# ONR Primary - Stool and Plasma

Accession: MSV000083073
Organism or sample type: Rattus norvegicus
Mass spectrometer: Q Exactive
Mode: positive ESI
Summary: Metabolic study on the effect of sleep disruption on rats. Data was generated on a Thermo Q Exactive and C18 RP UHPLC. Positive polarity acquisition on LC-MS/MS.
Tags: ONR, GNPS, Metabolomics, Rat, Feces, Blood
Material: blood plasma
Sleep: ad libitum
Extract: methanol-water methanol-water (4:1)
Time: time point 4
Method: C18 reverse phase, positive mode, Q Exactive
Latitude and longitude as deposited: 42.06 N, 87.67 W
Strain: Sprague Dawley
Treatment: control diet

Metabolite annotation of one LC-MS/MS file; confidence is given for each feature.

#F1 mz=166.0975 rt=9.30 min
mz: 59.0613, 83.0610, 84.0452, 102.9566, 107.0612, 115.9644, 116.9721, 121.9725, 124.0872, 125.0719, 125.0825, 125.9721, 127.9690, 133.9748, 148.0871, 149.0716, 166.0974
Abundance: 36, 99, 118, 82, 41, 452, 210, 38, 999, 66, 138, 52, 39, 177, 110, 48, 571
label: -, C4H7N2+ loss of C4H5NO, C4H6NO+ loss of C4H6N2, -, C6H7N2+ loss of C2H5NO, -, -, -, C6H10N3+ loss of C2H2O, C6H9N2O+ loss of C2H3N, -, -, -, -, C8H10N3+ loss of H2O, C8H9N2O+ loss of NH3, precursor
-> C8H12N3O+; most likely C8H11N3O as [M+H]+. No structure assigned.

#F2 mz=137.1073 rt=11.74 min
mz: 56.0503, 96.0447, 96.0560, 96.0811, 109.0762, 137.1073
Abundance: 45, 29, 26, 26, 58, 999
label: C3H6N+ loss of C5H7N, -, -, C6H10N+ loss of C2H3N, C6H9N2+ loss of C2H4, precursor
-> The ion is C8H13N2+.

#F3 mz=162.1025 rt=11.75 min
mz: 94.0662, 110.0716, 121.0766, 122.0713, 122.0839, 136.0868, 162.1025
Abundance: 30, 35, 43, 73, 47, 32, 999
label: C6H8N+ loss of C3H4N2, C5H8N3+ loss of C4H4, C7H9N2+ loss of C2H3N, C6H8N3+ loss of C3H4, C7H10N2+•, C7H10N3+ loss of C2H2, precursor
-> The ion is C9H12N3+.

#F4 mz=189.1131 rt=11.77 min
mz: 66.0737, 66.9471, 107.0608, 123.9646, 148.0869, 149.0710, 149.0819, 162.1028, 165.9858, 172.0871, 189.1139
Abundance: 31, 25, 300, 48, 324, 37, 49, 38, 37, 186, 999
label: -, -, C6H7N2+ loss of C4H6N2, -, C8H10N3+ loss of C2H3N, -, C7H9N4+ loss of C3H4, C9H12N3+ loss of HCN, -, C10H10N3+ loss of NH3, precursor
-> The ion is C10H13N4+.

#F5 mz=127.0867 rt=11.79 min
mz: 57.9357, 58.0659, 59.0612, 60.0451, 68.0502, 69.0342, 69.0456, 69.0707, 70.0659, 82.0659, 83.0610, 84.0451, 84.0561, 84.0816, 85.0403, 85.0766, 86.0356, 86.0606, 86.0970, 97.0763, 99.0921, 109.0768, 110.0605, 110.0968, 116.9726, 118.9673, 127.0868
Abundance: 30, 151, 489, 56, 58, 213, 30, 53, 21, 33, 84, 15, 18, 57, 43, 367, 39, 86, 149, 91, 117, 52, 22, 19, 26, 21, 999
label: -, C3H8N+ loss of C3H3NO, C2H7N2+ loss of C4H4O, C2H6NO+ loss of C4H5N, C4H6N+ loss of C2H5NO, C4H5O+ loss of C2H6N2, C3H5N2+ loss of C3H6O, C5H9+ loss of CH2N2O, C4H8N+ loss of C2H3NO, C5H8N+ loss of CH3NO, C4H7N2+ loss of C2H4O, -, -, C5H10N+ loss of HNCO, C3H5N2O+ loss of C3H6, C4H9N2+ loss of C2H2O, -, C4H8NO+ loss of C2H3N, -, C5H9N2+ loss of CH2O, C5H11N2+ loss of CO, C6H9N2+ loss of H2O, C6H8NO+ loss of NH3, -, -, -, precursor
-> C6H11N2O+; most likely C6H10N2O as [M+H]+. No structure assigned.
Ranked candidates for C6H10N2O [M+H]+: 2,4-dimethyl-4,5-dihydro-1H-pyrimidin-6-one, CC1=NC(C)CC(=O)N1: 45%; 2-methyl-1,4,5,6-tetrahydro-1,3-diazepin-7-one, CC1=NCCCC(=O)N1: 6%; something else: 49%

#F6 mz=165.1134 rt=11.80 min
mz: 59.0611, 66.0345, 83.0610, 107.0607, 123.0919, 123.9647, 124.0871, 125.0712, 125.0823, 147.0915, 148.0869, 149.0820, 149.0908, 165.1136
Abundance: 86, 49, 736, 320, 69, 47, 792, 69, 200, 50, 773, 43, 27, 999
label: C2H7N2+, C4H4N+ loss of C4H9N3, C4H7N2+ loss of C4H6N2, C6H7N2+ loss of C2H6N2, C7H11N2+ loss of CH2N2, -, C6H10N3+ loss of C2H3N, -, C5H9N4+ loss of C3H4, -, C8H10N3+ loss of NH3, C7H9N4+ loss of CH4, -, precursor
-> The ion is C8H13N4+.
